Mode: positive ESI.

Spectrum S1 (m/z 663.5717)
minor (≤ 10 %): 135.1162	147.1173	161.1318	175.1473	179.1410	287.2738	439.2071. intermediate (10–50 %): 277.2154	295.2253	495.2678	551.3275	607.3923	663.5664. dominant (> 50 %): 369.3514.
C45H75O3+; most likely C45H74O3 as [M+H]+. No structure assigned. Class: Steroids and steroid derivatives. tR 569 s.
Assigned peaks: 663.5664 precursor | 369.3514 C27H45+ | 295.2253 C18H31O3+ | 277.2154 C18H29O2+

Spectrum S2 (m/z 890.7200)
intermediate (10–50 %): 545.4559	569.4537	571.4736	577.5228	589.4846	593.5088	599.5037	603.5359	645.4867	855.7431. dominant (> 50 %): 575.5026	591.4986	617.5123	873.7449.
Composition C57H96NO6+; not identified further. Class: Glycerolipids. tR 580 s.
Assigned peaks: 645.4867 C43H65O4+ | 617.5123 C39H69O5+ | 603.5359 C39H71O4+ | 599.5037 C39H67O4+ | 591.4986 C37H67O5+ | 589.4846 C37H65O5+ | 575.5026 C37H67O4+ | 571.4736 C37H63O4+ | 569.4537 C37H61O4+ | 545.4559 C35H61O4+

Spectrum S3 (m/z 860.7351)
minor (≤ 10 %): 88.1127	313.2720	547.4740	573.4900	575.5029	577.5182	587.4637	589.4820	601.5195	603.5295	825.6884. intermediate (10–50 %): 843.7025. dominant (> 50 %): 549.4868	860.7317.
C53H98NO7+; most likely C53H94O7 as [M+NH4]+. No structure assigned. tR 582 s.
Assigned peaks: 860.7317 precursor | 843.7025 C53H95O7+ | 577.5182 C37H69O4+ | 575.5029 C37H67O4+ | 549.4868 C35H65O4+

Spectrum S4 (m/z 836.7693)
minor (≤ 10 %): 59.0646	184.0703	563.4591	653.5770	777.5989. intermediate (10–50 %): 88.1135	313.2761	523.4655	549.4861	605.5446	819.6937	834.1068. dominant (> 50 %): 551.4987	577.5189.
Precursor ion composition C52H102NO6+; no structure assigned. tR 592 s.
Assigned peaks: 577.5189 C37H69O4+ | 549.4861 C35H65O4+

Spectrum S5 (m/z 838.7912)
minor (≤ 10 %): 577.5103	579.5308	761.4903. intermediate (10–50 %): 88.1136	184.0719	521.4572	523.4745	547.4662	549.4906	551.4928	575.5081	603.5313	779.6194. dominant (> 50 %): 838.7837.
Level 4: C52H104NO6+. tR 607 s.
Assigned peaks: 838.7837 precursor | 579.5308 C37H71O4+ | 523.4745 C33H63O4+ | 184.0719 C9H12O4+•

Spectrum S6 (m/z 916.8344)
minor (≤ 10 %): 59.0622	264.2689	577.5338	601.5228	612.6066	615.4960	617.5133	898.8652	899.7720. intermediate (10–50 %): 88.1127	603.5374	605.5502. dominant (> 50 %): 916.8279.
Composition C58H110NO6+; not identified further. Class: Glycerolipids. tR 613 s.
Assigned peaks: 916.8279 precursor | 617.5133 C39H69O5+ | 612.6066 C42H78NO+ | 605.5502 C39H73O4+ | 603.5374 C39H71O4+ | 601.5228 C39H69O4+ | 264.2689 C18H34N+

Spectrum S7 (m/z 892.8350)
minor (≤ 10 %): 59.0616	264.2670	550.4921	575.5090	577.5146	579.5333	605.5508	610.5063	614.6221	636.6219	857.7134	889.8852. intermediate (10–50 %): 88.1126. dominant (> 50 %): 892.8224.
Composition C56H110NO6+; not identified further. Class: Glycerolipids. tR 623 s.
Assigned peaks: 892.8224 precursor | 614.6221 C42H80NO+ | 610.5063 C36H68NO6+ | 605.5508 C39H73O4+ | 579.5333 C37H71O4+ | 264.2670 C18H34N+

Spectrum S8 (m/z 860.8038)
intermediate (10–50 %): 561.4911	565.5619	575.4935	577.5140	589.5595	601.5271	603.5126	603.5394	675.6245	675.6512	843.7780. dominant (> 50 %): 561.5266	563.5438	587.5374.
Composition C55H106NO5+; not identified further. Class: Glycerolipids. tR 650 s.
Assigned peaks: 843.7780 C55H103O5+ | 675.6245 C44H83O4+ | 589.5595 C39H73O3+ | 587.5374 C39H71O3+ | 575.4935 C36H65NO4+• | 563.5438 C37H71O3+ | 561.5266 C37H69O3+ | 561.4911 C36H65O4+

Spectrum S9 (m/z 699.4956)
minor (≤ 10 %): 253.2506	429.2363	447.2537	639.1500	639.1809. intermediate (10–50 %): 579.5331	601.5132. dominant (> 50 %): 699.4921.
C37H73NaO8P+; most likely C37H73O8P as [M+Na]+. No structure assigned. Class: Glycerophospholipids. tR 694 s.
Assigned peaks: 699.4921 precursor | 601.5132 C37H70NaO4+ | 579.5331 C35H72NaO4+ | 429.2363 C20H39NaO6P+

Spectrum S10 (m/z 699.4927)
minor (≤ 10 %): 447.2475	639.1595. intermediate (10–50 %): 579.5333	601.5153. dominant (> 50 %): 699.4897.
C37H73NaO8P+; most likely C37H73O8P as [M+Na]+. No structure assigned. Class: Glycerophospholipids. tR 743 s.
Assigned peaks: 699.4897 precursor | 601.5153 C37H70NaO4+ | 579.5333 C35H72NaO4+

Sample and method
Sample: run type: pooled QC
Title: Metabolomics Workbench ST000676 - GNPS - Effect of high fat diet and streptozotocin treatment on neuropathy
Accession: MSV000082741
